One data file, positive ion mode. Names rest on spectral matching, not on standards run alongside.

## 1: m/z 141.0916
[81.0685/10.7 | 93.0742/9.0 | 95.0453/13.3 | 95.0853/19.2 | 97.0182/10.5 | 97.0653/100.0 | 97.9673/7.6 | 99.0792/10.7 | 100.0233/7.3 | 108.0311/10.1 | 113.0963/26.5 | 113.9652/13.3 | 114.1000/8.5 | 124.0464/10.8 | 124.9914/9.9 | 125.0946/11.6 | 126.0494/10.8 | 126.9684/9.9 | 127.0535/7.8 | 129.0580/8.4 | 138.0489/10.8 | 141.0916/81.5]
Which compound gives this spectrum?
The ion is C8H13O2+. Estimated probability 0.98. Eluted at 1.9 min.
Peaks: m/z 95.0853 C7H11+; m/z 97.0653 C6H9O+; m/z 113.0963 C7H13O+; m/z 141.0916 C8H13O2+ (precursor)

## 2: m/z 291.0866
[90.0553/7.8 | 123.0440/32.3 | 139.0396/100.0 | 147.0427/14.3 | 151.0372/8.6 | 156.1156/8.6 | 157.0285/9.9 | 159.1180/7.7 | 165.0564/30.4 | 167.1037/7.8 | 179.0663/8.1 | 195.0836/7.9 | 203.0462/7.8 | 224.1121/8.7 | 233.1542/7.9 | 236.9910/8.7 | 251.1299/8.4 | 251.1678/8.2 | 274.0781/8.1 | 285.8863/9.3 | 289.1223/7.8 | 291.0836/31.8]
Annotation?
The ion is C15H15O6+. Likely class: Flavonoids. Estimated probability 1.00. Eluted at 2.2 min.
Peaks: m/z 123.0440 C7H7O2+; m/z 139.0396 C7H7O3+; m/z 291.0836 C15H15O6+ (precursor)
Possible structures for C15H14O6 [M+H]+ (probability): 24% epicatechin, Oc1cc(O)c2c(c1)OC(c1ccc(O)c(O)c1)C(O)C2; 3% 3`,4,4`,5,7-Pentahydroxyflavan, Oc1cc(O)c2c(c1)OC(c1ccc(O)c(O)c1)CC2O; 73% something else

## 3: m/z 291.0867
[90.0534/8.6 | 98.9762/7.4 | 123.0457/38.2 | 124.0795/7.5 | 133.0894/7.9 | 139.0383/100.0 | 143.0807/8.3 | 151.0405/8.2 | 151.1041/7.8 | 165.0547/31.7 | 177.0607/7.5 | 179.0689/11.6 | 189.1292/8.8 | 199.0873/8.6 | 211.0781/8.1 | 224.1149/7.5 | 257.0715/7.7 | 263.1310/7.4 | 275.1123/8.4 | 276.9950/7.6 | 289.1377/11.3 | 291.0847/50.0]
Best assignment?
The ion is C15H15O6+. Likely class: Flavonoids. Estimated probability 1.00. Eluted at 2.3 min.
Peaks: m/z 139.0383 C7H7O3+; m/z 165.0547 C9H9O3+; m/z 291.0847 C15H15O6+ (precursor)
Possible structures for C15H14O6 [M+H]+ (probability): 24% epicatechin, Oc1cc(O)c2c(c1)OC(c1ccc(O)c(O)c1)C(O)C2; 3% O=C1C=CC(C2Oc3cc(O)cc(O)c3CC2O)CC1=O; 73% something else

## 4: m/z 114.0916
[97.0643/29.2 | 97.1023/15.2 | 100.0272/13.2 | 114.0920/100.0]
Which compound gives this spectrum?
The ion is C6H12NO+. Estimated probability 0.98. Eluted at 2.3 min.
Peaks: m/z 97.0643 C6H9O+; m/z 114.0920 C6H12NO+ (precursor)

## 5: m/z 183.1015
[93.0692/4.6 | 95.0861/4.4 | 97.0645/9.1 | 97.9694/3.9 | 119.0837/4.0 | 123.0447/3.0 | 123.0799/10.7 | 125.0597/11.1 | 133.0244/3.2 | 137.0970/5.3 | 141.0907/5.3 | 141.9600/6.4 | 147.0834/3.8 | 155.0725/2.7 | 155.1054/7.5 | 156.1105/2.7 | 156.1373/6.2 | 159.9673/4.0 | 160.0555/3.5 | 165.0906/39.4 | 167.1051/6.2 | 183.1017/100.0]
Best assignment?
C10H15O3+; most likely C10H14O3 as [M+H]+. No structure assigned. Estimated probability 0.91. Eluted at 2.4 min.
Peaks: m/z 93.0692 C7H9+; m/z 95.0861 C7H11+; m/z 97.0645 C6H9O+; m/z 123.0447 C7H7O2+; m/z 123.0799 C8H11O+; m/z 125.0597 C7H9O2+; m/z 137.0970 C9H13O+; m/z 141.0907 C8H13O2+; m/z 165.0906 C10H13O2+; m/z 183.1017 C10H15O3+ (precursor)

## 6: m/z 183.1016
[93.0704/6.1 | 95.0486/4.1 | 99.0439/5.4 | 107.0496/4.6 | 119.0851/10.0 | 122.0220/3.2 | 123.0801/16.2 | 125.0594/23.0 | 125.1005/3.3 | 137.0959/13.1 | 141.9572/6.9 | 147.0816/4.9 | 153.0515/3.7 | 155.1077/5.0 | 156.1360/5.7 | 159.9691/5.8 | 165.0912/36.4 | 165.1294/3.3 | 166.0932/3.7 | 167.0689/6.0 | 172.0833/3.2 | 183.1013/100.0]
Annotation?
The ion is C10H15O3+. Estimated probability 1.00. Eluted at 2.4 min.
Peaks: m/z 93.0704 C7H9+; m/z 95.0486 C6H7O+; m/z 99.0439 C5H7O2+; m/z 107.0496 C7H7O+; m/z 119.0851 C9H11+; m/z 123.0801 C8H11O+; m/z 125.0594 C7H9O2+; m/z 137.0959 C9H13O+; m/z 155.1077 C9H15O2+; m/z 165.0912 C10H13O2+; m/z 183.1013 C10H15O3+ (precursor)

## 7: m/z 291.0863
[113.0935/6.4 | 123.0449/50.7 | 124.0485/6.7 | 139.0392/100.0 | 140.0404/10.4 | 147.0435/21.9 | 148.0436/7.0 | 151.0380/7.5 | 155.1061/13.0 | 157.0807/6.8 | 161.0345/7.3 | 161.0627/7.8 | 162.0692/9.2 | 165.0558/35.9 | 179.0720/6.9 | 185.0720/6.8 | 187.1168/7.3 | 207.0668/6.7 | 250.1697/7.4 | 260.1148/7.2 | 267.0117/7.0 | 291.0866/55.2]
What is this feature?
The ion is C15H15O6+. Likely class: Flavonoids. Estimated probability 1.00. Eluted at 2.5 min.
Peaks: m/z 123.0449 C7H7O2+; m/z 139.0392 C7H7O3+; m/z 147.0435 C9H7O2+; m/z 151.0380 C8H7O3+; m/z 291.0866 C15H15O6+ (precursor)
Possible structures for C15H14O6 [M+H]+ (probability): 24% epicatechin, Oc1cc(O)c2c(c1)OC(c1ccc(O)c(O)c1)C(O)C2; 5% 2-(2,3-dihydroxyphenyl)-3,4-dihydro-2H-chromene-3,5,7-triol, Oc1cc(O)c2c(c1)OC(c1cccc(O)c1O)C(O)C2; 71% something else

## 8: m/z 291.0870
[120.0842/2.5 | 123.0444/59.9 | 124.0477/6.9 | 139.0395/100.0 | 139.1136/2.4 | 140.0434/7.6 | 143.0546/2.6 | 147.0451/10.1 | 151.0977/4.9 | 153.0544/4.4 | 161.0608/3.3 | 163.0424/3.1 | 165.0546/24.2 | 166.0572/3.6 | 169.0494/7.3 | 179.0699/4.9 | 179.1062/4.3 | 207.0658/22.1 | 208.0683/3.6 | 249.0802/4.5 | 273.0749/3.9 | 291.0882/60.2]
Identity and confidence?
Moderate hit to epicatechin, O1c2cc(O)cc(O)c2CC(O)C1c1ccc(O)c(O)c1; C15H14O6 as [M+H]+. The formula is firmer than the structure. Could also be 3`,4,4`,5,7-Pentahydroxyflavan (Oc1cc(O)c2c(c1)OC(c1ccc(O)c(O)c1)CC2O). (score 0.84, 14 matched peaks). Eluted at 2.5 min.
Peaks: m/z 123.0444 C7H7O2+; m/z 139.0395 C7H7O3+; m/z 147.0451 C9H7O2+; m/z 165.0546 C9H9O3+; m/z 169.0494 C8H9O4+; m/z 179.0699 C10H11O3+; m/z 207.0658 C11H11O4+; m/z 291.0882 C15H15O6+ (precursor)

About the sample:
Listed for the study as a whole: Homo sapiens, environmental samples
Instrument: maXis
Study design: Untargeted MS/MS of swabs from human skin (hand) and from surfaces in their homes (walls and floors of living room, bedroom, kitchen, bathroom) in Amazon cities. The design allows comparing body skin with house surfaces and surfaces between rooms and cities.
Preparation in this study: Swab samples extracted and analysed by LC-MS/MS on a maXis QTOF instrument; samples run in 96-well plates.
Run details: material: house wall surface
Dataset: Amazon skin and environmental samples
Tags: Amazon, skin, environment
